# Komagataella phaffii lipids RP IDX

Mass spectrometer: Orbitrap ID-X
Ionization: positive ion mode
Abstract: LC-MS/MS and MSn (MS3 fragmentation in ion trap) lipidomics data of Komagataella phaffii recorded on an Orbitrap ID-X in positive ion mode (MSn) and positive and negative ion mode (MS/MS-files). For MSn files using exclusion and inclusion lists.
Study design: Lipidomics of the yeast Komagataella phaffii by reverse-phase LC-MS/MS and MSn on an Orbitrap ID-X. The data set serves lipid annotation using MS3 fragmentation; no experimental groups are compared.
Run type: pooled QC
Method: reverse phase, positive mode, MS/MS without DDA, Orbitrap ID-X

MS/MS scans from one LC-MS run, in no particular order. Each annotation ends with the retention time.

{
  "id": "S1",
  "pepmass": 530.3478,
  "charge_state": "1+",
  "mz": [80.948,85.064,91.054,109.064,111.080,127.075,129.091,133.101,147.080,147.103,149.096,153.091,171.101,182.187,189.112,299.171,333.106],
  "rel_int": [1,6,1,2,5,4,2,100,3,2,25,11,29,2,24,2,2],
  "ion": ["","C5H9O+","","","C7H11O+","C7H11O2+","","C10H13+","","","C10H13O+","C9H13O2+","C9H15O3+","","C9H17O4+","",""]
}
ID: Ion formula C31H48NO6+; adduct and structure open. Likely class: Benzene and substituted derivatives. It comes off at 2.55 min.

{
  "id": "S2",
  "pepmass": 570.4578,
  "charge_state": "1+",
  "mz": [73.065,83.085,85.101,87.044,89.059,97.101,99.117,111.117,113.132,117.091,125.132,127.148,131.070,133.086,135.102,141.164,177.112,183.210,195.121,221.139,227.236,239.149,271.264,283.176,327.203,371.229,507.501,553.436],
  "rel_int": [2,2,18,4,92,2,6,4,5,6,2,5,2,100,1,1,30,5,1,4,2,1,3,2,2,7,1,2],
  "ion": ["C4H9O+","C6H11+","C6H13+","C4H7O2+","C4H9O2+","C7H13+","C7H15+","C8H15+","C8H17+","C6H13O2+","C9H17+","C9H19+","C6H11O3+","C6H13O3+","C6H15O3+","","C8H17O4+","C13H27+","","C10H21O5+","C15H31O+","C10H23O6+","C17H35O2+","","","","",""]
}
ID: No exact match. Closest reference: Polidocanol, CCCCCCCCCCCCOCCOCCOCCOCCOCCOCCOCCOCCOCCO ([M+NH4]+ 600.4681), shifted by -30.0106 (-CH2O). Ion C29H64NO9+, neutral C29H60O9. The link is tentative. It comes off at 2.58 min.

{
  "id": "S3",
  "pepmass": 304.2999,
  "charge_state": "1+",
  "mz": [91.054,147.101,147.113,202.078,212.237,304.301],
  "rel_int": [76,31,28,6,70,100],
  "ion": ["C7H7+","","","","C14H30N+ (C7H8 lost)","C21H38N+ precursor"]
}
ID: Ion formula C21H38N+; adduct and structure open. It comes off at 1.93 min.

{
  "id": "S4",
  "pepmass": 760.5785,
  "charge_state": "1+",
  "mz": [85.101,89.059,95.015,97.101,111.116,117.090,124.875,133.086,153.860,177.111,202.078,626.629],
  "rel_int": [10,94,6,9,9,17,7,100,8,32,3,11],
  "ion": ["C6H13+","C4H9O2+","","C7H13+","C8H15+","C6H13O2+","","C6H13O3+","","C8H17O4+","",""]
}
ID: Ion C38H82NO13+, likely [M+NH4]+ of C38H78O13; structure open. It comes off at 3.02 min.
Possible structures for C38H78O13 [M+NH4]+ (probability): CCCCCCCCCCCCCCOCCOCCOCCOCCOCCOCCOCCOCCOCCOCCOCCOCCO (0.30); none of these (0.70)

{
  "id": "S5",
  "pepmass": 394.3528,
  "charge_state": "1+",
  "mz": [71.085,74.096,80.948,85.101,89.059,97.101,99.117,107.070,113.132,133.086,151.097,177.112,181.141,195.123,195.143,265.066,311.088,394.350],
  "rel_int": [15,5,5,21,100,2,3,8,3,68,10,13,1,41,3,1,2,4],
  "ion": ["C5H11+","","","C6H13+","","","","C4H11O3+","","","C6H15O4+","","","C8H19O5+","","","","C21H48NO5+ precursor"]
}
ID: Ion C21H48NO5+, likely [M+NH4]+ of C21H44O5; structure open. Likely class: Organooxygen compounds. It comes off at 3.08 min.
Possible structures for C21H44O5 [M+NH4]+ (probability): 2-[2-[2-(2-tridecoxyethoxy)ethoxy]ethoxy]ethanol, CCCCCCCCCCCCCOCCOCCOCCOCCO (0.30); 2-[2-[2-[2-(11-methyldodecoxy)ethoxy]ethoxy]ethoxy]ethanol, CC(C)CCCCCCCCCCOCCOCCOCCOCCO (0.05); none of these (0.65)

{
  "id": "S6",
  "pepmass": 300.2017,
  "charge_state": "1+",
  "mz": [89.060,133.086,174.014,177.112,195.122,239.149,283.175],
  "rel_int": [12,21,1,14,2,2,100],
  "ion": ["C4H9O2+","C6H13O3+","","","","","C12H27O7+ (NH3 lost)"]
}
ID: Hexaethylene glycol, OCCOCCOCCOCCOCCOCCO; C12H26O7, [M+NH4]+. No standard was run. It comes off at 1.42 min.
Possible structures for C12H26O7 [M+NH4]+ (probability): Hexaethylene glycol, OCCOCCOCCOCCOCCOCCO (0.95); none of these (0.05)

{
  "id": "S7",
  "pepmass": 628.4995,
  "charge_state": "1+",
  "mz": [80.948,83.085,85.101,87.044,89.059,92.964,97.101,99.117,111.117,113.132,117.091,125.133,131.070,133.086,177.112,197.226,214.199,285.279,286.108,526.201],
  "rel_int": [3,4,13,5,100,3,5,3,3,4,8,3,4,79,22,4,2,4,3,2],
  "ion": ["","C6H11+","C6H13+","C4H7O2+","C4H9O2+","","C7H13+","C7H15+","C8H15+","C8H17+","C6H13O2+","C9H17+","C6H11O3+","C6H13O3+","C8H17O4+","C14H29+","","","",""]
}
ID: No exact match. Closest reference: Polidocanol, CCCCCCCCCCCCOCCOCCOCCOCCOCCOCCOCCOCCOCCO ([M+NH4]+ 600.4681), shifted by +28.0313 (+C2H4). Likely C32H66O10, observed as [M+NH4]+. Reads as C2H4 more (chain two carbons longer, or two methyls). The scaffold is a hypothesis. It comes off at 3.20 min.

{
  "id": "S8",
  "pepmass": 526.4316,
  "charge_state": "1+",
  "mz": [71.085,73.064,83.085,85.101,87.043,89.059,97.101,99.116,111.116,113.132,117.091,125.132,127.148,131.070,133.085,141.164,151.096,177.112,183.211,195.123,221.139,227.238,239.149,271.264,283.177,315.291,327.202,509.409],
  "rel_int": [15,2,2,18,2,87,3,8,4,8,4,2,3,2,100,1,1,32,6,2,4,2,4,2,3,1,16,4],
  "ion": ["C5H11+","","","C6H13+","","","","C7H15+","","C8H17+","C6H13O2+","","","","","","","","C13H27+","","","","","","","","",""]
}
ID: Ion C27H60NO8+, likely [M+NH4]+ of C27H56O8; structure open. It comes off at 2.63 min.
Possible structures for C27H56O8 [M+NH4]+ (probability): CCCCCCCCCCCCCOCCOCCOCCOCCOCCOCCOCCO (0.19); CCCCCCCCCCCC(C)OCCOCCOCCOCCOCCOCCOCCO (in silico) (0.10); none of these (0.71)

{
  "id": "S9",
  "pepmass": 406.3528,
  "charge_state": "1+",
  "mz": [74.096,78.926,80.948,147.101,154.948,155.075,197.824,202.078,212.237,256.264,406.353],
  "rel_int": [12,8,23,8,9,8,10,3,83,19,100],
  "ion": ["C4H12N+","","","C7H15O3+","","","","","C14H30N+","C16H34NO+","C22H48NO5+ precursor"]
}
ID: Ion C22H48NO5+, likely [M+H]+ of C22H47NO5; structure open. It comes off at 1.79 min.
Possible structures for C22H47NO5 [M+H]+ (probability): CCCCCCCCCCCCNCCOCCOCCOCCOCCO (in silico) (0.15); none of these (0.85)

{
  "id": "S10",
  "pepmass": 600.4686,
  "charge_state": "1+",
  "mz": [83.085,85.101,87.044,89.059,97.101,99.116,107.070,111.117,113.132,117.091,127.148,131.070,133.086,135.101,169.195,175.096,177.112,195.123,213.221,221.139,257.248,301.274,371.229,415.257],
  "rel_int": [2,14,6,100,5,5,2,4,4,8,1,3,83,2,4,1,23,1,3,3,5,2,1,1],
  "ion": ["C6H11+","C6H13+","C4H7O2+","C4H9O2+","C7H13+","C7H15+","C4H11O3+","C8H15+","C8H17+","C6H13O2+","C9H19+","C6H11O3+","C6H13O3+","C6H15O3+","C12H25+","C8H15O4+","C8H17O4+","C8H19O5+","C14H29O+","C10H21O5+","C16H33O2+","C18H37O3+","",""]
}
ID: [M+NH4]+ of Polidocanol (C30H62O10); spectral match. CCCCCCCCCCCCOCCOCCOCCOCCOCCOCCOCCOCCOCCO The spectrum does not place double bonds or branches. It comes off at 2.53 min.

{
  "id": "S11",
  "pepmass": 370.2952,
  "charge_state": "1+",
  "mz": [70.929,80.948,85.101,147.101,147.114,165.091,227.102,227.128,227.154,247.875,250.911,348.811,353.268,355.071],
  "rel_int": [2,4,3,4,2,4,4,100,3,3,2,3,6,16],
  "ion": ["","","","","","","","C12H19O4+","","","","","C21H37O4+ (NH3 lost)",""]
}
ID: Ion formula C21H40NO4+; adduct and structure open. It comes off at 2.76 min.

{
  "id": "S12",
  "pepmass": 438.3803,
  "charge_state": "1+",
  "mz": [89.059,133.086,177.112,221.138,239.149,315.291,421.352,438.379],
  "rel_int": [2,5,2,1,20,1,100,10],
  "ion": ["","","","","C10H23O6+","","C23H49O6+ (NH3 lost)","C23H52NO6+ precursor"]
}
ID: Ion C23H52NO6+, likely [M+NH4]+ of C23H48O6; structure open. Likely class: Organooxygen compounds. It comes off at 2.74 min.
Possible structures for C23H48O6 [M+NH4]+ (probability): 2-[2-[2-[2-(2-tridecoxyethoxy)ethoxy]ethoxy]ethoxy]ethanol, CCCCCCCCCCCCCOCCOCCOCCOCCOCCO (0.30); none of these (0.70)

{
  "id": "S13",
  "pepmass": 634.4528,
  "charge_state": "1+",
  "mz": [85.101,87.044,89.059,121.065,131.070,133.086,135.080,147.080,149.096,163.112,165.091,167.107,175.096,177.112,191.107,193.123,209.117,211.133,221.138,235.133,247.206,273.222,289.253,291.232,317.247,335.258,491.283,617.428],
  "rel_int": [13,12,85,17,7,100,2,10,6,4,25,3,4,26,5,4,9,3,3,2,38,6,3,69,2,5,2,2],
  "ion": ["C6H13+","C4H7O2+","C4H9O2+","C8H9O+","C6H11O3+","C6H13O3+","C9H11O+","C10H11O+","C10H13O+","C11H15O+","C10H13O2+","","C8H15O4+","C8H17O4+","C12H15O2+","C12H17O2+","C12H17O3+","C12H19O3+","C10H21O5+","","C17H27O+","C19H29O+","","","","","C24H43O10+",""]
}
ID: C33H60O10, seen as [M+NH4]+. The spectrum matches Nonoxynol-9, CCCCCCCCCc1ccc(OCCOCCOCCOCCOCCOCCOCCOCCOCCO)cc1 (MSI level 2). It comes off at 2.18 min.

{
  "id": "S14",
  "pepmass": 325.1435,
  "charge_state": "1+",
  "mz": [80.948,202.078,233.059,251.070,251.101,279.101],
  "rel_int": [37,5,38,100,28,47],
  "ion": ["","","","C16H11O3+ (C4H10O lost)","","C18H15O3+ (C2H6O lost)"]
}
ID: Ion C20H21O4+, likely [M+H]+ of C20H20O4; structure open. It comes off at 0.08 min.
Possible structures for C20H20O4 [M+H]+ (probability): diethyl 2-benzhydrylidenepropanedioate, CCOC(=O)C(C(=O)OCC)=C(c1ccccc1)c1ccccc1 (0.07); diethyl (E)-2,3-diphenylbut-2-enedioate, CCOC(=O)C(=C(C(=O)OCC)c1ccccc1)c1ccccc1 (0.04); none of these (0.89)

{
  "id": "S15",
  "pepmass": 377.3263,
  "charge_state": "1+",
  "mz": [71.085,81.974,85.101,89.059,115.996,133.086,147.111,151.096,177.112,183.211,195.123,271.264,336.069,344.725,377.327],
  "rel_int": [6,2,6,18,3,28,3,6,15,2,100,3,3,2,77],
  "ion": ["C5H11+","","C6H13+","","","","","C6H15O4+","","","C8H19O5+","","","","C21H45O5+ precursor"]
}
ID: Ion C21H45O5+, likely [M+H]+ of C21H44O5; structure open. Likely class: Organooxygen compounds. It comes off at 2.95 min.
Possible structures for C21H44O5 [M+H]+ (probability): 2-[2-[2-(2-tridecoxyethoxy)ethoxy]ethoxy]ethanol, CCCCCCCCCCCCCOCCOCCOCCOCCO (0.43); 2-[2-[2-[2-(11-methyldodecoxy)ethoxy]ethoxy]ethoxy]ethanol, CC(C)CCCCCCCCCCOCCOCCOCCOCCO (0.05); none of these (0.52)

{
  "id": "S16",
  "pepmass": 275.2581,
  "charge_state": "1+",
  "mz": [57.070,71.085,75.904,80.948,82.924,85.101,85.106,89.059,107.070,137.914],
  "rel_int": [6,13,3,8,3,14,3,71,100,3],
  "ion": ["C4H9+","C5H11+","","","","C6H13+","","","C4H11O3+",""]
}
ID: Ion formula C16H35O3+; adduct and structure open. Likely class: Organooxygen compounds. It comes off at 3.23 min.

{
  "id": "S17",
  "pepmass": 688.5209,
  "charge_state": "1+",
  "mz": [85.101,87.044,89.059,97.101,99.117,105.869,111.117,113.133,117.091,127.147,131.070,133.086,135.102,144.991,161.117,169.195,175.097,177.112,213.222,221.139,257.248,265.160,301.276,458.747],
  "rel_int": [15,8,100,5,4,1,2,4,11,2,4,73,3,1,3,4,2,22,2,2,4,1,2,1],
  "ion": ["C6H13+","C4H7O2+","C4H9O2+","C7H13+","","","","","C6H13O2+","","","C6H13O3+","","","","C12H25+","","C8H17O4+","","","","","",""]
}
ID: Ion C34H74NO12+, likely [M+NH4]+ of C34H70O12; structure open. Likely class: Organooxygen compounds. It comes off at 2.44 min.
Possible structures for C34H70O12 [M+NH4]+ (probability): CCCCCCCCCCCCOCCOCCOCCOCCOCCOCCOCCOCCOCCOCCOCCO (0.46); CCCCCCCCCCOCC(C)OCC(C)OCCOCCOCCOCCOCCOCCOCCOCCOCCO (in silico) (0.06); none of these (0.48)
